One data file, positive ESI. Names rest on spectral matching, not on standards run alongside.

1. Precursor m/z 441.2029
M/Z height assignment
145.0285 260 C9H5O2+
177.0547 1000 C10H9O3+
248.1279 38 C14H18NO3+
265.1546 374 C14H21N2O3+
Annotation: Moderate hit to Diferuloyl putrescine, COc1cc(C=CC(=O)NCCCCNC(=O)C=Cc2ccc(O)c(OC)c2)ccc1O; C24H28N2O6 as [M+H]+. The formula is firmer than the structure. tR 187 s.

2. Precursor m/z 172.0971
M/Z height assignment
87.0441 1000 C4H7O2+ (loss of C4H7NO)
101.0598 50 C5H9O2+ (loss of C3H5NO)
148.9773 102
172.0970 282 C8H14NO3+ precursor
Annotation: The ion is C8H14NO3+. Possibly formed in the source. tR 202 s.

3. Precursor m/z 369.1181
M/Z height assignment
81.0338 131 C5H5O+
85.0285 35
109.0287 41 C6H5O2+
119.0490 188 C8H7O+
147.0442 150 C9H7O2+
175.0390 672 C10H7O3+
207.0651 1000 C11H11O4+
351.1074 172 C17H19O8+ (loss of H2O)
Annotation: The ion is C17H21O9+. Class: Cinnamic acids and derivatives. tR 177 s.

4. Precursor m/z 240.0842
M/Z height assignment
87.0441 775 C4H7O2+
158.0813 314 C7H12NO3+ (loss of C2H3NaO2)
172.0968 1000 C8H14NO3+ (loss of CHNaO2)
240.0838 219 C9H15NNaO5+ precursor
Annotation: C9H15NNaO5+; most likely C9H15NO5 as [M+Na]+. No structure assigned. Class: Carboxylic acids and derivatives. This ion alone may not settle the call. tR 234 s.

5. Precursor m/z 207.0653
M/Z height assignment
91.0544 295 C7H7+
119.0492 659 C8H7O+ (loss of C3H4O3)
124.0431 30
147.0441 667 C9H7O2+ (loss of C2H4O2)
157.0400 43
166.0502 601
174.0300 37
175.0391 1000 C10H7O3+ (loss of CH4O)
192.0418 35
207.0651 450 C11H11O4+ precursor
Annotation: The ion is C11H11O4+. tR 176 s.

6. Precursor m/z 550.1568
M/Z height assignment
145.0285 262 C9H5O2+
177.0547 1000 C10H9O3+
194.0448 157 C9H8NO4+
Annotation: The ion is C25H28NO13+. tR 198 s.

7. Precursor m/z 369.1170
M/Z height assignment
119.0492 138 C8H7O+
147.0441 197 C9H7O2+
175.0390 535 C10H7O3+
207.0653 1000 C11H11O4+
351.1073 74 C17H19O8+ (loss of H2O)
Annotation: The ion is C17H21O9+. Class: Cinnamic acids and derivatives. tR 166 s.

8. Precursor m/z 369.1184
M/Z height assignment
81.0335 101 C5H5O+
83.0490 70 C5H7O+
119.0492 147 C8H7O+
147.0442 159 C9H7O2+
175.0389 540 C10H7O3+
207.0652 1000 C11H11O4+
351.1078 179 C17H19O8+ (loss of H2O)
Annotation: The ion is C17H21O9+. tR 160 s.

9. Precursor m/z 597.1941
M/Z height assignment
119.0496 49 C8H7O+
147.0444 49 C9H7O2+
175.0391 396 C10H7O3+
194.0446 390 C9H8NO4+
207.0653 1000 C11H11O4+
Annotation: C26H33N2O14+; most likely C26H29NO14 as [M+NH4]+. No structure assigned. tR 196 s.

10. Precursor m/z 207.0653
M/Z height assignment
91.0542 258 C7H7+
119.0491 704 C8H7O+ (loss of C3H4O3)
147.0442 663 C9H7O2+ (loss of C2H4O2)
157.0401 34
166.0499 458
175.0390 1000 C10H7O3+ (loss of CH4O)
179.0697 36
192.0414 76
207.0651 405 C11H11O4+ precursor
Annotation: The ion is C11H11O4+. Class: Cinnamic acids and derivatives. tR 160 s.

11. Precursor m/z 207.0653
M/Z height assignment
91.0542 328 C7H7+
119.0492 752 C8H7O+ (loss of C3H4O3)
147.0441 701 C9H7O2+ (loss of C2H4O2)
157.0397 61
166.0500 195
175.0390 1000 C10H7O3+ (loss of CH4O)
207.0648 287 C11H11O4+ precursor
Annotation: The ion is C11H11O4+. Class: Cinnamic acids and derivatives. tR 148 s.

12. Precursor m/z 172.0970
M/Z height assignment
87.0441 1000 C4H7O2+ (loss of C4H7NO)
130.9660 56
148.9772 123
172.0971 301 C8H14NO3+ precursor
Annotation: The ion is C8H14NO3+. Possibly formed in the source. tR 192 s.

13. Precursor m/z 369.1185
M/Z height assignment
81.0336 151 C5H5O+
83.0491 31
85.0284 36
91.0542 45 C7H7+
109.0284 73 C6H5O2+
119.0491 166 C8H7O+
147.0441 183 C9H7O2+
175.0390 632 C10H7O3+
207.0652 1000 C11H11O4+
351.1071 193 C17H19O8+ (loss of H2O)
Annotation: The ion is C17H21O9+. tR 149 s.

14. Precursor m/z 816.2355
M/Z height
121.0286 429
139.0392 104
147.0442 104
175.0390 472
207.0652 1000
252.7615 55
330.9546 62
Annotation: Not annotated. tR 163 s.

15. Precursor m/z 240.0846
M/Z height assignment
87.0441 766 C4H7O2+
158.0814 287 C7H12NO3+ (loss of C2H3NaO2)
172.0968 1000 C8H14NO3+ (loss of CHNaO2)
240.0848 149 C9H15NNaO5+ precursor
Annotation: C9H15NNaO5+; most likely C9H15NO5 as [M+Na]+. No structure assigned. Class: Carboxylic acids and derivatives. This ion alone may not settle the call. tR 244 s.

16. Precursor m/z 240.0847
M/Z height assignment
86.0601 38
87.0442 679 C4H7O2+
158.0811 363 C7H12NO3+ (loss of C2H3NaO2)
172.0969 1000 C8H14NO3+ (loss of CHNaO2)
240.0842 183 C9H15NNaO5+ precursor
Annotation: C9H15NNaO5+; most likely C9H15NO5 as [M+Na]+. No structure assigned. This ion alone may not settle the call. tR 228 s.

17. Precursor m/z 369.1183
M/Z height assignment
81.0337 118 C5H5O+
85.0285 34
91.0542 40 C7H7+
109.0287 50 C6H5O2+
119.0491 145 C8H7O+
147.0441 163 C9H7O2+
175.0390 613 C10H7O3+
207.0652 1000 C11H11O4+
351.1074 178 C17H19O8+ (loss of H2O)
Annotation: The ion is C17H21O9+. Class: Cinnamic acids and derivatives. tR 172 s.

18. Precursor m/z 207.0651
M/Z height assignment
91.0543 317 C7H7+
119.0492 655 C8H7O+ (loss of C3H4O3)
147.0441 684 C9H7O2+ (loss of C2H4O2)
157.0394 32
166.0499 492
175.0390 1000 C10H7O3+ (loss of CH4O)
179.0704 34
192.0421 39
207.0654 381 C11H11O4+ precursor
Annotation: The ion is C11H11O4+. Class: Cinnamic acids and derivatives. tR 166 s.

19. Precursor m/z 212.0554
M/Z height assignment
95.0491 176 C6H7O+
110.0601 335 C6H8NO+
122.0600 119 C7H8NO+ (loss of C2H2O4)
123.0441 125 C7H7O2+ (loss of C2H3NO3)
138.0549 132 C7H8NO2+ (loss of C2H2O3)
149.0475 61
151.0267 64
166.0499 1000 C8H8NO3+ (loss of CH2O2)
194.0448 717 C9H8NO4+ (loss of H2O)
Annotation: The ion is C9H10NO5+. tR 141 s.

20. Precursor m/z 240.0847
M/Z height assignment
87.0441 864 C4H7O2+
158.0815 300 C7H12NO3+ (loss of C2H3NaO2)
172.0969 1000 C8H14NO3+ (loss of CHNaO2)
180.0629 38
240.0836 167 C9H15NNaO5+ precursor
Annotation: C9H15NNaO5+; most likely C9H15NO5 as [M+Na]+. No structure assigned. This ion alone may not settle the call. tR 223 s.

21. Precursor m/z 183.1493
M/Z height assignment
85.0648 93 C5H9O+ (loss of C5H10N2)
100.0756 167 C5H10NO+ (loss of C5H9N)
156.1384 1000 C9H18NO+ (loss of HCN)
183.1491 142 C10H19N2O+ precursor
Annotation: C10H19N2O+; most likely C10H18N2O as [M+H]+. No structure assigned. tR 174 s.

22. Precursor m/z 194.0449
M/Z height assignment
95.0366 56
95.0492 217 C6H7O+ (loss of C3HNO3)
107.0365 29
110.0601 582 C6H8NO+ (loss of C3O3)
122.0600 72 C7H8NO+ (loss of C2O3)
123.0441 54 C7H7O2+ (loss of C2HNO2)
135.0440 226 C8H7O2+ (loss of CHNO2)
138.0550 76 C7H8NO2+ (loss of C2O2)
149.0472 166 C8H7NO2+•
151.0266 78
165.0419 30
166.0499 873 C8H8NO3+ (loss of CO)
194.0448 1000 C9H8NO4+ precursor
Annotation: The ion is C9H8NO4+. tR 136 s.

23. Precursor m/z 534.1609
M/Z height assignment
119.0488 72 C8H7O+
147.0442 134 C9H7O2+
175.0392 452 C10H7O3+
207.0652 1000 C11H11O4+
Annotation: The ion is C25H28NO12+. tR 165 s.

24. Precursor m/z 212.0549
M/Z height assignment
95.0492 213 C6H7O+
110.0601 334 C6H8NO+
122.0599 113 C7H8NO+ (loss of C2H2O4)
123.0440 135 C7H7O2+ (loss of C2H3NO3)
138.0549 142 C7H8NO2+ (loss of C2H2O3)
149.0473 56
151.0267 82
166.0500 1000 C8H8NO3+ (loss of CH2O2)
194.0448 708 C9H8NO4+ (loss of H2O)
Annotation: The ion is C9H10NO5+. Class: Benzoxazines. tR 136 s.

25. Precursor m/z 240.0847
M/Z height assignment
86.0600 39
87.0441 758 C4H7O2+
158.0811 312 C7H12NO3+ (loss of C2H3NaO2)
172.0968 1000 C8H14NO3+ (loss of CHNaO2)
240.0841 211 C9H15NNaO5+ precursor
Annotation: C9H15NNaO5+; most likely C9H15NO5 as [M+Na]+. No structure assigned. Class: Carboxylic acids and derivatives. This ion alone may not settle the call. tR 239 s.

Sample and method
Sample origin: Zea mays, Bacillus subtilis
Instrument: Q-Exactive
Study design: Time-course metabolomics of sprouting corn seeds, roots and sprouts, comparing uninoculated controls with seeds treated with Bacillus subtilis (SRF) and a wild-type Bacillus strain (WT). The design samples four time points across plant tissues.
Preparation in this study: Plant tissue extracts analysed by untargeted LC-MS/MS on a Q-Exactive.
Sample metadata: material: sprout; time: time point T2
Dataset: Corn Time Laps II
Repository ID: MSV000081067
